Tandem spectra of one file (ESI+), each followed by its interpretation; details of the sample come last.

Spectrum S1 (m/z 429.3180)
429.318 [999] <precursor>; 115.037 [337] <C3H8NaO3+>; 337.269 [18]; 236.761 [17]
ID: Composition C22H46NaO6+; not identified further. RT = 409 s

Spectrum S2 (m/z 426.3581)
85.029 [999] <C4H5O2+>; 426.357 [442] <precursor>; 60.082 [106] <C3H10N+>
ID: Composition C25H48NO4+; not identified further. Likely class: Fatty Acyls. RT = 410 s

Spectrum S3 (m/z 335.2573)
335.257 [999] <precursor>; 81.070 [608] <C6H9+>; 95.086 [569] <C7H11+>; 67.055 [402] <C5H7+>
109.101 [337] <C8H13+>; 93.070 [311] <C7H9+>; 121.101 [245] <C9H13+>; 107.086 [226] <C8H11+>
261.221 [224] <C18H29O+>; 135.116 [189] <C10H15+>
ID: Composition C21H35O3+; not identified further. RT = 413 s

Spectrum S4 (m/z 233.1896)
233.190 [999] <precursor>; 215.179 [626] <C16H23+>; 175.148 [583] <C13H19+>; 121.102 [306] <C9H13+>
107.086 [291] <C8H11+>; 159.117 [264] <C12H15+>; 119.086 [247] <C9H11+>; 133.101 [231] <C10H13+>
173.133 [224] <C13H17+>; 161.133 [222] <C12H17+>
ID: Composition C16H25O+; not identified further. RT = 425 s

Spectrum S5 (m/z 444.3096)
136.076 [999] <C8H10NO+>; 182.081 [980] <C9H12NO3+>; 95.086 [863] <C7H11+>; 165.055 [702] <C9H9O3+>
123.044 [484] <C7H7O2+>; 96.089 [484]; 109.101 [472] <C8H13+>; 425.369 [365]
81.070 [332] <C6H9+>; 107.086 [311] <C8H11+>
ID: Level 3: C27H41NO4 | [M+H]+ | FA 18:2 amide of tyrosine or isomer. Compound class: N-acyl amide. RT = 426 s

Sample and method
Sample origin: Rattus norvegicus
Instrument: Q Exactive
This injection: treatment: prebiotic diet (GOS and polydextrose); time: time point 1; extract: methanol-water methanol-water (1:1); strain: Sprague Dawley; material: feces; method: C18 reverse phase, positive mode, Q Exactive; latitude and longitude as deposited: 42.06 N, 87.67 W
Dataset: ONR Primary - Stool and Plasma
